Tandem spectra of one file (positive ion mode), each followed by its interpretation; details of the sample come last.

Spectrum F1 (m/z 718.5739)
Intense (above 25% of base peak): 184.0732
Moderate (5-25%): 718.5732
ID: Lipid PC O-32:1 (C40H80NO7P, [M+H]+); chains and positions are not fixed. Estimated probability 0.97. It comes off at 480 s. CE 23.
Annotated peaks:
- 718.5732 = precursor
- 184.0732 = C5H15NO4P+

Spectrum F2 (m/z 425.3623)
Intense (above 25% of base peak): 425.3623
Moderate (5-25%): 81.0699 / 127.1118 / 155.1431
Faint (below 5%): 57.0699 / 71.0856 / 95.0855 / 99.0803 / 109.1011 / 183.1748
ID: The ion is C26H49O4+. May be an in-source fragment. Estimated probability 1.00. It comes off at 485 s. CE 23.
Annotated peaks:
- 425.3623 = precursor
- 183.1748 = C12H23O+
- 155.1431 = C10H19O+
- 127.1118 = C8H15O+
- 109.1011 = C8H13+
- 99.0803 = C6H11O+
- 95.0855 = C7H11+
- 81.0699 = C6H9+
- 71.0856 = C5H11+
- 57.0699 = C4H9+

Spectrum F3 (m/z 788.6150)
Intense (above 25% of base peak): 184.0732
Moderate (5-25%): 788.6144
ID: Lipid PC 36:1 (C44H86NO8P, [M+H]+); chains and positions are not fixed. Estimated probability 0.95. It comes off at 477 s. CE 23.
Annotated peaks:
- 788.6144 = precursor
- 184.0732 = C5H15NO4P+

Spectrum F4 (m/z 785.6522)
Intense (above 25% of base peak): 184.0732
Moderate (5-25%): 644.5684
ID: Lipid: SM 40:2;O2 (C45H89N2O6P, [M+H]+). It comes off at 481 s. CE 23.
Annotated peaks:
- 184.0732 = C5H15NO4P+

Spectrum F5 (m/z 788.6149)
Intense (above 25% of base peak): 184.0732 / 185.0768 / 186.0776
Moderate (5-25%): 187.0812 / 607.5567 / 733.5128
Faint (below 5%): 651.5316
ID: Level 3: PC 36:1 | C44H86NO8P | [M+H]+. It comes off at 485 s. CE 23.
Annotated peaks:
- 651.5316 = C36H76O7P+
- 184.0732 = C5H15NO4P+

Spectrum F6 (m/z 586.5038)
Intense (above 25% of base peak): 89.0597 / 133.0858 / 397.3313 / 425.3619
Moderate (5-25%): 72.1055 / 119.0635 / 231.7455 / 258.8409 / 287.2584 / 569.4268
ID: Best ion formula, uncertain: C34H68NO6+. It comes off at 482 s. CE 23.
Annotated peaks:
- 425.3619 = C26H49O4+
- 397.3313 = C24H45O4+
- 287.2584 = C17H35O3+

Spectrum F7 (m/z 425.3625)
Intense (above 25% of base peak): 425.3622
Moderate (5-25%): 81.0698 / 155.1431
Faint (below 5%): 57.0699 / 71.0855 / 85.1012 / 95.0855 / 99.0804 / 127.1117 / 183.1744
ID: The ion is C26H49O4+. Estimated probability 1.00. It comes off at 474 s. CE 23.
Annotated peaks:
- 425.3622 = precursor
- 183.1744 = C12H23O+
- 155.1431 = C10H19O+
- 127.1117 = C8H15O+
- 99.0804 = C6H11O+
- 95.0855 = C7H11+
- 85.1012 = C6H13+
- 81.0698 = C6H9+
- 71.0855 = C5H11+
- 57.0699 = C4H9+

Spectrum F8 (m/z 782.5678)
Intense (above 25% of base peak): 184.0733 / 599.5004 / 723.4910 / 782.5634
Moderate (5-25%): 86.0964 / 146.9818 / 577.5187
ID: The ion is C42H82NNaO8P+. Estimated probability 0.97. It comes off at 485 s. CE 23.
Annotated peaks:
- 782.5634 = precursor
- 723.4910 = C39H73NaO8P+ (loss of C3H9N)
- 599.5004 = C37H68NaO4+
- 577.5187 = C37H69O4+
- 146.9818 = C2H5NaO4P+
- 86.0964 = C5H12N+

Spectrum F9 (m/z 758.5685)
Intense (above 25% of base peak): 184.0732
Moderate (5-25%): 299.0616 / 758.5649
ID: PC 34:2, C42H80NO8P, [M+H]+; phosphatidylcholine by its class-specific fragments. Sum composition; the individual chains are not resolved. It comes off at 479 s. CE 23.
Annotated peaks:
- 758.5649 = precursor
- 184.0732 = C5H15NO4P+

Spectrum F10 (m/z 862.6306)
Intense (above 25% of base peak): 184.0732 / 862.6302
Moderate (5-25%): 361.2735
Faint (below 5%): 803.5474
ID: Fragments are those of a phosphatidylcholine. Mass fits PC 42:6, C50H88NO8P, as [M+H]+. It comes off at 484 s. CE 23.
Annotated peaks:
- 862.6302 = precursor
- 361.2735 = C23H37O3+
- 184.0732 = C5H15NO4P+

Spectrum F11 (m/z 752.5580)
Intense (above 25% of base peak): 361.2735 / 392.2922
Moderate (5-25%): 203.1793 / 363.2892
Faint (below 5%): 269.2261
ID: The ion is C43H79NO7P+. Estimated probability 0.99. It comes off at 477 s. CE 23.
Annotated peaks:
- 392.2922 = C20H43NO4P+
- 363.2892 = C23H39O3+
- 361.2735 = C23H37O3+
- 269.2261 = C20H29+
- 203.1793 = C15H23+

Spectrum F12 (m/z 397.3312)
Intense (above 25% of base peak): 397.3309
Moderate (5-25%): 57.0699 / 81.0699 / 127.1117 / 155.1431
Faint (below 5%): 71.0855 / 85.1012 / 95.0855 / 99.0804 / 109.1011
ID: The ion is C24H45O4+. May be an in-source fragment. Estimated probability 0.99. It comes off at 475 s. CE 23.
Annotated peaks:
- 397.3309 = precursor
- 155.1431 = C10H19O+
- 127.1117 = C8H15O+
- 109.1011 = C8H13+
- 99.0804 = C6H11O+
- 95.0855 = C7H11+
- 85.1012 = C6H13+
- 81.0699 = C6H9+
- 71.0855 = C5H11+
- 57.0699 = C4H9+

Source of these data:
Sample origin: Homo sapiens
MS platform: Thermo Orbitrap Exploris 240
Time: 48 hours post infection
Material: cultured fibroblast cells
Strain: HFF-hTERT fibroblasts
Treatment: HCMV infection (TB40/E-GFP)
Sample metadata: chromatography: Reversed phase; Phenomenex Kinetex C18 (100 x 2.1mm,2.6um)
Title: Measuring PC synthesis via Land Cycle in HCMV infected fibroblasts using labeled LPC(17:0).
